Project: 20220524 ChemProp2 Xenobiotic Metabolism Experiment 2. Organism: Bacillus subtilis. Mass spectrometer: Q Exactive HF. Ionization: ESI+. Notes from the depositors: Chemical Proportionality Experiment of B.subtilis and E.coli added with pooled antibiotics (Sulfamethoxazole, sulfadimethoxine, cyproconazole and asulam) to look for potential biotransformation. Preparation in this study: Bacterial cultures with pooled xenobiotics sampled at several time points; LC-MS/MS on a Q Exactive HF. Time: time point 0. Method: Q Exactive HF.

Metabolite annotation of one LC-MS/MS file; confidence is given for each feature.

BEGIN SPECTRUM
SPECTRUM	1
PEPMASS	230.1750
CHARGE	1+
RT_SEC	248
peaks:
1) 71.0860 ... 20 [C5H11+ (loss of C7H13NO3)]
2) 86.0968 ... 100 [C5H12N+ (loss of C7H12O3)]
3) 99.0807 ... 11 [C6H11O+ (loss of C6H13NO2)]
4) 132.1019 ... 47 [C6H14NO2+ (loss of C6H10O)]
END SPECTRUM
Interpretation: C12H24NO3+; most likely C12H23NO3 as [M+H]+. No structure assigned. Estimated probability 0.96.

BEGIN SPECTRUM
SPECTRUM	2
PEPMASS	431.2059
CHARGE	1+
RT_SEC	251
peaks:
1) 79.0545 ... 4 [C6H7+]
2) 91.0546 ... 3
3) 105.0702 ... 2
4) 107.0857 ... 28 [C8H11+]
5) 119.0856 ... 100 [C9H11+]
6) 133.0645 ... 3
7) 135.0803 ... 30 [C9H11O+]
8) 220.0035 ... 3
9) 220.0304 ... 4
END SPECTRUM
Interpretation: Ion formula C24H31O7+; adduct and structure open. Estimated probability 0.98.

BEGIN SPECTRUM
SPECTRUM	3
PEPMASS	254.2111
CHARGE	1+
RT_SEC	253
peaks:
1) 67.0548 ... 12 [C5H7+ (loss of C10H21NO2)]
2) 81.0703 ... 25 [C6H9+ (loss of C9H19NO2)]
3) 83.0860 ... 9 [C6H11+ (loss of C9H17NO2)]
4) 93.0700 ... 10 [C7H9+ (loss of C8H19NO2)]
5) 95.0858 ... 36 [C7H11+ (loss of C8H17NO2)]
6) 105.0698 ... 9 [C8H9+ (loss of C7H19NO2)]
7) 107.0856 ... 7 [C8H11+ (loss of C7H17NO2)]
8) 109.1013 ... 27 [C8H13+ (loss of C7H15NO2)]
9) 119.0852 ... 6 [C9H11+ (loss of C6H17NO2)]
10) 121.1015 ... 18 [C9H13+ (loss of C6H15NO2)]
11) 123.1167 ... 7 [C9H15+ (loss of C6H13NO2)]
12) 131.0854 ... 13 [C10H11+ (loss of C5H17NO2)]
13) 145.1015 ... 18
14) 159.1160 ... 6 [C12H15+ (loss of C3H13NO2)]
15) 163.1478 ... 13 [C12H19+ (loss of C3H9NO2)]
16) 187.1478 ... 57 [C14H19+ (loss of CH9NO2)]
17) 205.1582 ... 21 [C14H21O+ (loss of CH7NO)]
18) 223.1686 ... 29 [C14H23O2+ (loss of CH5N)]
19) 224.8638 ... 6
20) 224.8853 ... 7
21) 236.2002 ... 26 [C15H26NO+ (loss of H2O)]
22) 254.2113 ... 100 [precursor]
END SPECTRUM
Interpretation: Ion formula C15H28NO2+; adduct and structure open. Estimated probability 0.98.

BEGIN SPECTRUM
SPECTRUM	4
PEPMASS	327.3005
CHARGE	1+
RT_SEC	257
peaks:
1) 57.0706 ... 10 [C4H9+]
2) 74.0969 ... 100 [C4H12N+]
3) 74.9852 ... 4
4) 98.9839 ... 8
5) 123.1605 ... 5
6) 125.1687 ... 5
7) 134.8671 ... 4
8) 254.2110 ... 13 [C15H28NO2+ (loss of C4H11N)]
9) 283.1539 ... 4
END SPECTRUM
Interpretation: C19H39N2O2+; most likely C19H38N2O2 as [M+H]+. No structure assigned. Estimated probability 0.96.
Candidates for C19H38N2O2 [M+H]+, with the chance of each: N,N,N',N'-tetraethylundecanediamide, CCN(CC)C(=O)CCCCCCCCCC(=O)N(CC)CC (19%); N-[(2S)-1-(butylamino)-1-oxopropan-2-yl]dodecanamide, CCCCCCCCCCCC(=O)NC(C)C(=O)NCCCC (3%); none of these (78%)

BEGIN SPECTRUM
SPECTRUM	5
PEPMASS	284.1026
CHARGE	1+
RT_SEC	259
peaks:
1) 167.0601 ... 5 [C11H7N2+ (loss of C4H7NO3)]
2) 185.0707 ... 100 [C11H9N2O+ (loss of C4H5NO2)]
3) 213.0655 ... 62 [C12H9N2O2+ (loss of C3H5NO)]
4) 219.0998 ... 4
5) 238.0971 ... 98 [C14H12N3O+ (loss of CH2O2)]
6) 284.1022 ... 29 [precursor]
END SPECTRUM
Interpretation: C15H14N3O3+; most likely C15H13N3O3 as [M+H]+. No structure assigned. Estimated probability 1.00.
Candidates for C15H13N3O3 [M+H]+, with the chance of each: 2-(9H-pyrido[3,4-b]indole-3-carbonylamino)propanoic acid, CC(NC(=O)c1cc2c(cn1)[nH]c1ccccc12)C(=O)O (29%); CC(NC(=O)c1nccc2c1[nH]c1ccccc12)C(=O)O (in silico) (15%); none of these (56%)

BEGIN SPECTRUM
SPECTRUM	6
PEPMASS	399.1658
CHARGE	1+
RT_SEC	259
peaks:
1) 74.0969 ... 5 [C4H12N+]
2) 93.0709 ... 3
3) 167.0609 ... 3
4) 173.1631 ... 2
5) 185.0704 ... 17 [C11H9N2O+]
6) 213.0653 ... 15 [C12H9N2O2+ (loss of C8H14N2O3)]
7) 248.1172 ... 12
8) 266.0950 ... 3
9) 266.1283 ... 100 [C16H16N3O+ (loss of C4H7NO4)]
10) 266.1617 ... 2
11) 294.1233 ... 7 [C17H16N3O2+ (loss of C3H7NO3)]
12) 303.3294 ... 6
END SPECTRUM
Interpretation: C20H23N4O5+; most likely C20H22N4O5 as [M+H]+. No structure assigned. Estimated probability 0.99.
Candidates for C20H22N4O5 [M+H]+, with the chance of each: CC(C)C(NC(=O)c1cc2c(cn1)[nH]c1ccccc12)C(=O)NC(CO)C(=O)O (in silico) (21%); none of these (79%)

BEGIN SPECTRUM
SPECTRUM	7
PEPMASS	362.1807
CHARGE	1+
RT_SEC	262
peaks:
1) 69.0341 ... 100 [C4H5O+]
2) 74.0969 ... 6
3) 87.0448 ... 5 [C4H7O2+]
4) 155.0698 ... 17 [C8H11O3+]
5) 248.2877 ... 2
6) 259.1150 ... 3
7) 263.0813 ... 11
8) 281.0920 ... 3
9) 303.3364 ... 4
10) 309.0860 ... 3
END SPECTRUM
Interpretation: C16H28NO8+; most likely C16H24O8 as [M+NH4]+. No structure assigned. Estimated probability 0.95.
Candidates for C16H24O8 [M+NH4]+, with the chance of each: CC1CC(=O)OC(C)CC(=O)OC(C)CC(=O)OC(C)CC(=O)O1 (48%); CC=CC(=O)OC(C)CC(=O)OC(C)CC(=O)OC(C)CC(=O)O (in silico) (3%); none of these (49%)

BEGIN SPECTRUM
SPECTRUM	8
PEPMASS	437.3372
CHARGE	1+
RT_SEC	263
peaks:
1) 58.0657 ... 15 [C3H8N+]
2) 81.0703 ... 4 [C6H9+]
3) 83.0495 ... 4 [C5H7O+]
4) 109.0649 ... 1
5) 121.1011 ... 2 [C9H13+]
6) 126.0909 ... 1
7) 149.0959 ... 4 [C10H13O+]
8) 156.1382 ... 2 [C9H18NO+]
9) 166.1221 ... 4 [C10H16NO+]
10) 178.1231 ... 1
11) 180.1019 ... 1
12) 182.1899 ... 1
13) 198.1123 ... 8 [C10H16NO3+]
14) 220.1334 ... 2 [C13H18NO2+]
15) 238.1438 ... 5 [C13H20NO3+ (loss of C12H25NO)]
16) 254.1796 ... 1
17) 254.2112 ... 43 [C15H28NO2+ (loss of C10H17NO2)]
18) 255.1705 ... 2
19) 303.3290 ... 1
20) 336.2536 ... 4 [C20H34NO3+ (loss of C5H11NO)]
21) 364.2495 ... 1
22) 437.3367 ... 100 [precursor]
END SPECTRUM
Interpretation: C25H45N2O4+; most likely C25H44N2O4 as [M+H]+. No structure assigned. Estimated probability 0.92.
Candidates for C25H44N2O4 [M+H]+, with the chance of each: CC1(C)CC2(CC(C)(C)N1)OC1(CCCCCCCCCCC1)N(CCC(=O)O)C2=O (44%); none of these (56%)

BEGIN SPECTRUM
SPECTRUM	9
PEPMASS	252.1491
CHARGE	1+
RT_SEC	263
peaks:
1) 104.1071 ... 11
2) 123.0917 ... 100 [C7H11N2+ (loss of C9H7N)]
3) 130.0652 ... 94 [C9H8N+ (loss of C7H10N2)]
4) 133.0640 ... 5
5) 142.9774 ... 6
6) 222.1019 ... 20 [C14H12N3+ (loss of C2H6)]
7) 252.1475 ... 31 [precursor]
END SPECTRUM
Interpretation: Ion formula C16H18N3+; adduct and structure open. Estimated probability 1.00.

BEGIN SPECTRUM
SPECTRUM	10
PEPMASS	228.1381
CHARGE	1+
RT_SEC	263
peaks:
1) 55.0548 ... 11 [C4H7+ (loss of C11H11NO)]
2) 57.0704 ... 10 [C4H9+ (loss of C11H9NO)]
3) 64.0793 ... 4
4) 64.8914 ... 4
5) 67.0548 ... 14 [C5H7+ (loss of C10H11NO)]
6) 69.0703 ... 10 [C5H9+ (loss of C10H9NO)]
7) 81.0703 ... 17 [C6H9+ (loss of C9H9NO)]
8) 83.0859 ... 15 [C6H11+ (loss of C9H7NO)]
9) 93.0705 ... 4 [C7H9+ (loss of C8H9NO)]
10) 95.0860 ... 42 [C7H11+ (loss of C8H7NO)]
11) 97.1015 ... 7 [C7H13+ (loss of C8H5NO)]
12) 104.9058 ... 4
13) 109.1013 ... 18 [C8H13+ (loss of C7H5NO)]
14) 119.0859 ... 6 [C9H11+ (loss of C6H7NO)]
15) 133.1011 ... 5 [C10H13+ (loss of C5H5NO)]
16) 150.0916 ... 7 [C9H12NO+ (loss of C6H6)]
17) 175.1482 ... 13
18) 182.0965 ... 4 [C13H12N+ (loss of C2H6O)]
19) 211.1101 ... 4
20) 224.8680 ... 7
21) 224.8900 ... 10
22) 228.1382 ... 100 [precursor]
END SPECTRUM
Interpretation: Ion formula C15H18NO+; adduct and structure open. Estimated probability 0.99.

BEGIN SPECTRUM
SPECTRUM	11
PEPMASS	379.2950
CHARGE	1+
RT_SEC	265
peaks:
1) 74.0602 ... 8 [C3H8NO+]
2) 81.0701 ... 17 [C6H9+]
3) 96.0807 ... 5 [C6H10N+]
4) 98.0965 ... 24 [C6H12N+]
5) 107.0490 ... 6 [C7H7O+]
6) 124.0757 ... 35 [C7H10NO+]
7) 145.8224 ... 6
8) 197.1281 ... 53 [C10H17N2O2+ (loss of C12H22O)]
9) 221.8173 ... 5
10) 224.8879 ... 13
11) 238.2162 ... 65 [C15H28NO+ (loss of C7H11NO2)]
12) 323.2307 ... 7
13) 379.2952 ... 100 [precursor]
END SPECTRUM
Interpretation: C22H39N2O3+; most likely C22H38N2O3 as [M+H]+. No structure assigned. Estimated probability 0.77.
Candidates for C22H38N2O3 [M+H]+, with the chance of each: CC1(C)CC2(CC(C)(C)N1OC1CCCCC1)OC1(CCCCC1)NC2=O (6%); CC1(C)CC2(CC(C)(C)N1OC1CCCCC1)NC(=O)C1(CCCCC1)O2 (5%); none of these (89%)

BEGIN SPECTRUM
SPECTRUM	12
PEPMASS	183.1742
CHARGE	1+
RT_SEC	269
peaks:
1) 55.0548 ... 28 [C4H7+ (loss of C8H16O)]
2) 57.0703 ... 6 [C4H9+ (loss of C8H14O)]
3) 67.0548 ... 44 [C5H7+ (loss of C7H16O)]
4) 69.0702 ... 9 [C5H9+ (loss of C7H14O)]
5) 72.9375 ... 6
6) 74.0969 ... 34
7) 81.0703 ... 42 [C6H9+ (loss of C6H14O)]
8) 83.0859 ... 20 [C6H11+ (loss of C6H12O)]
9) 85.0651 ... 3
10) 93.0700 ... 3
11) 95.0858 ... 100 [C7H11+ (loss of C5H12O)]
12) 97.1013 ... 7 [C7H13+ (loss of C5H10O)]
13) 109.1015 ... 33 [C8H13+ (loss of C4H10O)]
14) 113.9639 ... 21
15) 123.1167 ... 6 [C9H15+ (loss of C3H8O)]
16) 127.1227 ... 4
17) 131.9742 ... 14
18) 132.9581 ... 4
19) 155.1165 ... 3
20) 155.9743 ... 14
21) 159.9691 ... 6
22) 177.9553 ... 5
END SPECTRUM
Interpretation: Ion formula C12H23O+; adduct and structure open. Estimated probability 1.00.
Candidates for C12H22O [M+H]+, with the chance of each: dodec-6-en-2-one, CCCCCC=CCCCC(C)=O (5%); none of these (95%)

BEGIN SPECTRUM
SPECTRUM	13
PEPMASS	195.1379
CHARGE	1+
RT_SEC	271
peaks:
1) 57.0705 ... 95 [C4H9+ (loss of C8H10O2)]
2) 59.0497 ... 12 [C3H7O+ (loss of C9H12O)]
3) 67.0547 ... 16 [C5H7+ (loss of C7H12O2)]
4) 69.0704 ... 4
5) 81.0701 ... 6 [C6H9+ (loss of C6H10O2)]
6) 83.0859 ... 8 [C6H11+ (loss of C6H8O2)]
7) 93.0702 ... 13 [C7H9+ (loss of C5H10O2)]
8) 95.0858 ... 37 [C7H11+ (loss of C5H8O2)]
9) 107.0857 ... 15 [C8H11+ (loss of C4H8O2)]
10) 109.1013 ... 100 [C8H13+ (loss of C4H6O2)]
11) 111.0806 ... 47 [C7H11O+ (loss of C5H8O)]
12) 121.1013 ... 9 [C9H13+ (loss of C3H6O2)]
13) 123.1167 ... 11 [C9H15+ (loss of C3H4O2)]
14) 125.0960 ... 26 [C8H13O+ (loss of C4H6O)]
15) 133.1011 ... 5 [C10H13+ (loss of C2H6O2)]
16) 135.1167 ... 5 [C10H15+ (loss of C2H4O2)]
17) 139.0752 ... 25 [C8H11O2+ (loss of C4H8)]
18) 149.1323 ... 46 [C11H17+ (loss of CH2O2)]
19) 151.1479 ... 15 [C11H19+ (loss of CO2)]
20) 153.0911 ... 8 [C9H13O2+ (loss of C3H6)]
21) 167.1428 ... 41 [C11H19O+ (loss of CO)]
22) 195.1373 ... 16 [precursor]
END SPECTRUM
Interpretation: Ion formula C12H19O2+; adduct and structure open. Estimated probability 1.00.

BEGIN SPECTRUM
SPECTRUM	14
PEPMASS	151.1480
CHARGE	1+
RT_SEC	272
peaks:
1) 57.0705 ... 30 [C4H9+ (loss of C7H10)]
2) 67.0549 ... 9 [C5H7+ (loss of C6H12)]
3) 68.9434 ... 4
4) 79.0547 ... 6 [C6H7+ (loss of C5H12)]
5) 81.0704 ... 10 [C6H9+ (loss of C5H10)]
6) 86.9931 ... 4
7) 91.0546 ... 12
8) 95.0859 ... 40 [C7H11+ (loss of C4H8)]
9) 100.0245 ... 13
10) 105.0034 ... 9
11) 105.0701 ... 18
12) 107.0857 ... 100 [C8H11+ (loss of C3H8)]
13) 109.0649 ... 14
14) 109.1014 ... 55 [C8H13+ (loss of C3H6)]
15) 118.0354 ... 6
16) 119.0605 ... 6
17) 123.0808 ... 3
18) 123.1167 ... 12 [C9H15+ (loss of C2H4)]
19) 128.0194 ... 19
20) 133.0652 ... 6
21) 146.0296 ... 9
22) 151.1480 ... 59 [precursor]
END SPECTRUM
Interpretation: Ion formula C11H19+; adduct and structure open. Estimated probability 1.00.

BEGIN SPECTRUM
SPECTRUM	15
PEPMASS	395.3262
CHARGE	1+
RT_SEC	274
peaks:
1) 58.0657 ... 10 [C3H8N+]
2) 79.0112 ... 4
3) 128.0709 ... 6 [C6H10NO2+]
4) 137.0160 ... 3
5) 156.1380 ... 3
6) 166.1230 ... 8 [C10H16NO+]
7) 182.1902 ... 55 [C12H24N+]
8) 224.1924 ... 5
9) 224.2134 ... 7
10) 286.8313 ... 3
11) 365.3154 ... 100 [C22H41N2O2+ (loss of CH2O)]
12) 395.3244 ... 14 [precursor]
END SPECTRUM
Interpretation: Ion formula C23H43N2O3+; adduct and structure open. Estimated probability 0.97.

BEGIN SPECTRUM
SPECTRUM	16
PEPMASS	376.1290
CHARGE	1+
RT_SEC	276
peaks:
1) 70.0658 ... 3
2) 74.0970 ... 14
3) 156.9833 ... 3
4) 167.0609 ... 6 [C11H7N2+]
5) 185.0707 ... 100 [C11H9N2O+ (loss of C10H9NO3)]
6) 213.0653 ... 50 [C12H9N2O2+ (loss of C9H9NO2)]
7) 218.0617 ... 24
8) 218.0882 ... 9
9) 223.0740 ... 6
10) 224.0815 ... 6 [C13H10N3O+ (loss of C8H8O3)]
11) 303.3313 ... 4
12) 312.1139 ... 10 [C20H14N3O+ (loss of CH2O2 + H2O)]
13) 330.1231 ... 100 [C20H16N3O2+ (loss of CH2O2)]
14) 362.9453 ... 3
15) 376.1272 ... 18 [precursor]
END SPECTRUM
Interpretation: C21H18N3O4+; most likely C21H17N3O4 as [M+H]+. No structure assigned. Estimated probability 0.98.
Candidates for C21H17N3O4 [M+H]+, with the chance of each: O=C(NC(Cc1ccc(O)cc1)C(=O)O)c1nccc2c1[nH]c1ccccc12 (in silico) (16%); O=C(NC(Cc1ccc(O)cc1)C(=O)O)c1cc2c(cn1)[nH]c1ccccc12 (11%); none of these (73%)

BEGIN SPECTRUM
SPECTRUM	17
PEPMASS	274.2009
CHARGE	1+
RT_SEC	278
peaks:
1) 56.0501 ... 17 [C3H6N+]
2) 57.0705 ... 11 [C4H9+]
3) 71.0861 ... 17 [C5H11+]
4) 74.0606 ... 59 [C3H8NO+]
5) 81.0704 ... 6 [C6H9+ (loss of C8H19NO4)]
6) 85.1016 ... 8 [C6H13+ (loss of C8H15NO4)]
7) 95.0858 ... 7 [C7H11+ (loss of C7H17NO4)]
8) 102.0552 ... 50 [C4H8NO2+ (loss of C10H20O2)]
9) 120.0656 ... 100 [C4H10NO3+ (loss of C10H18O)]
10) 155.1429 ... 6 [C10H19O+ (loss of C4H9NO3)]
11) 219.7799 ... 2
END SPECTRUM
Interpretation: C14H28NO4+; most likely C14H27NO4 as [M+H]+. No structure assigned. Estimated probability 1.00.
Candidates for C14H27NO4 [M+H]+, with the chance of each: Thr-C10:0, CCCCCCCCCC(=O)NC(C(=O)O)C(C)O (in silico) (11%); none of these (89%)

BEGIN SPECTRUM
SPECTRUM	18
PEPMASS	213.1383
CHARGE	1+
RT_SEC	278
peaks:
1) 57.0705 ... 10 [C4H9+ (loss of C10H8N2)]
2) 59.9626 ... 1
3) 88.0759 ... 4
4) 122.0840 ... 39 [C7H10N2+•]
5) 127.0750 ... 3
6) 135.0917 ... 3 [C8H11N2+ (loss of C6H6)]
7) 140.1443 ... 2
8) 185.0717 ... 2
9) 213.1386 ... 100 [precursor]
END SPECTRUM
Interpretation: C14H17N2+; most likely C14H16N2 as [M+H]+. No structure assigned. Estimated probability 0.93.

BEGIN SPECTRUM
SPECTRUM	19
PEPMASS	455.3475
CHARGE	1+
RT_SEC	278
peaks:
1) 56.0501 ... 4 [C3H6N+]
2) 74.0606 ... 7 [C3H8NO+]
3) 81.0704 ... 6 [C6H9+]
4) 83.0496 ... 2 [C5H7O+]
5) 96.0811 ... 2 [C6H10N+]
6) 98.0604 ... 5 [C5H8NO+]
7) 107.0857 ... 2
8) 109.0650 ... 2
9) 136.1119 ... 12 [C9H14N+]
10) 138.0912 ... 2
11) 138.1276 ... 4 [C9H16N+]
12) 154.1228 ... 1
13) 164.1068 ... 50 [C10H14NO+]
14) 182.1174 ... 10 [C10H16NO2+]
15) 200.1278 ... 14 [C10H18NO3+]
16) 240.1591 ... 3 [C13H22NO3+]
17) 255.1699 ... 48 [C13H23N2O3+]
18) 256.2266 ... 19 [C15H30NO2+ (loss of C10H17NO3)]
19) 326.2316 ... 2
20) 338.2682 ... 3 [C20H36NO3+ (loss of C5H11NO2)]
21) 437.3367 ... 3 [C25H45N2O4+ (loss of H2O)]
22) 455.3471 ... 100 [precursor]
END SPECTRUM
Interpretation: Ion formula C25H47N2O5+; adduct and structure open. Estimated probability 0.98.

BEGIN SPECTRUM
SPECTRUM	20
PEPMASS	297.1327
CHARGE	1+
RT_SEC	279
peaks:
1) 69.0340 ... 4 [C4H5O+]
2) 73.0469 ... 4
3) 91.0585 ... 3
4) 105.0359 ... 4
5) 105.0697 ... 5 [C8H9+ (loss of C7H12O6)]
6) 107.0853 ... 5 [C8H11+ (loss of C7H10O6)]
7) 116.9454 ... 3
8) 133.0647 ... 100 [C9H9O+ (loss of C6H12O5)]
9) 149.0596 ... 11 [C9H9O2+ (loss of C6H12O4)]
10) 283.0297 ... 13
11) 285.9085 ... 4
END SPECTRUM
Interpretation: C15H21O6+; most likely C15H20O6 as [M+H]+. No structure assigned. Class: Benzene and substituted derivatives. Estimated probability 0.92.

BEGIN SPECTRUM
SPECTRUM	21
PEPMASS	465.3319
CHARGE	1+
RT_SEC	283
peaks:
1) 56.0501 ... 10 [C3H6N+]
2) 74.0602 ... 4 [C3H8NO+]
3) 74.0969 ... 6 [C4H12N+]
4) 83.0496 ... 36 [C5H7O+]
5) 98.0604 ... 37 [C5H8NO+]
6) 136.1122 ... 20 [C9H14N+]
7) 164.1069 ... 44 [C10H14NO+]
8) 182.1172 ... 6 [C10H16NO2+]
9) 218.8927 ... 35
10) 266.2104 ... 7
11) 303.3235 ... 7
12) 354.4282 ... 4
13) 391.2562 ... 7
14) 420.6649 ... 4
15) 434.4113 ... 4
16) 447.3223 ... 21 [C26H43N2O4+ (loss of H2O)]
17) 465.3314 ... 100 [precursor]
END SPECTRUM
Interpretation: Ion formula C26H45N2O5+; adduct and structure open. Estimated probability 0.92.

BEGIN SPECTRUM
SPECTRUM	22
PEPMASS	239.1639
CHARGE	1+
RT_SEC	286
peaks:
1) 57.0705 ... 100 [C4H9+ (loss of C10H14O3)]
2) 72.9670 ... 3
3) 74.0565 ... 3
4) 81.0699 ... 4 [C6H9+ (loss of C8H14O3)]
5) 89.0598 ... 4
6) 109.1013 ... 25 [C8H13+ (loss of C6H10O3)]
7) 137.0963 ... 18 [C9H13O+ (loss of C5H10O2)]
8) 221.1531 ... 5 [C14H21O2+ (loss of H2O)]
9) 239.1626 ... 4 [precursor]
END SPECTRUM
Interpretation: C14H23O3+; most likely C14H22O3 as [M+H]+. No structure assigned. Estimated probability 0.90.

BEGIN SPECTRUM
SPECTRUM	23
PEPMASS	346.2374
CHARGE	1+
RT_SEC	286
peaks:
1) 69.0704 ... 2
2) 74.0969 ... 8 [C4H12N+]
3) 81.0700 ... 4 [C6H9+]
4) 95.0857 ... 2
5) 107.0852 ... 2
6) 120.0808 ... 100 [C8H10N+]
7) 121.1006 ... 3
8) 131.0492 ... 4
9) 149.0593 ... 2
10) 166.0862 ... 49 [C9H12NO2+ (loss of C12H20O)]
11) 218.7584 ... 13
12) 303.3185 ... 2
END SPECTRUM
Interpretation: C21H32NO3+; most likely C21H31NO3 as [M+H]+. No structure assigned. Estimated probability 0.82.

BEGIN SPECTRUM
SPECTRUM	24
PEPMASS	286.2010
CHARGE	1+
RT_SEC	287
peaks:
1) 54.0672 ... 6
2) 55.0548 ... 9 [C4H7+]
3) 60.0450 ... 42 [C2H6NO+]
4) 65.9007 ... 6
5) 69.0704 ... 9 [C5H9+]
6) 71.9271 ... 6
7) 81.0703 ... 13 [C6H9+]
8) 83.0860 ... 10 [C6H11+]
9) 88.0398 ... 13 [C3H6NO2+ (loss of C12H22O2)]
10) 93.0703 ... 9 [C7H9+ (loss of C8H19NO4)]
11) 104.1346 ... 6
12) 106.0501 ... 100 [C3H8NO3+ (loss of C12H20O)]
13) 107.0857 ... 7 [C8H11+ (loss of C7H17NO4)]
14) 218.9169 ... 62
END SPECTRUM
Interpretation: Ion formula C15H28NO4+; adduct and structure open. Estimated probability 1.00.

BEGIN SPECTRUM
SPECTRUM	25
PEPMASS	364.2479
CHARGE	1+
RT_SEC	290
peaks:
1) 70.0657 ... 8 [C4H8N+]
2) 74.0970 ... 12 [C4H12N+]
3) 83.0859 ... 4 [C6H11+]
4) 93.0702 ... 5 [C7H9+]
5) 106.0496 ... 6 [C3H8NO3+]
6) 116.0707 ... 5 [C5H10NO2+]
7) 120.0808 ... 100 [C8H10N+]
8) 163.1487 ... 5 [C12H19+]
9) 166.0861 ... 73 [C9H12NO2+ (loss of C12H22O2)]
END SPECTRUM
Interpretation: C21H34NO4+; most likely C21H33NO4 as [M+H]+. No structure assigned. Estimated probability 0.90.
Candidates for C21H33NO4 [M+H]+, with the chance of each: 2-(12-hydroxydodecanoylamino)-3-phenylpropanoic acid, O=C(CCCCCCCCCCCO)NC(Cc1ccccc1)C(=O)O (12%); 3-hydroxylauroyl phenylalanine, CCCCCCCCCC(O)CC(=O)NC(Cc1ccccc1)C(=O)O (in silico) (4%); none of these (84%)
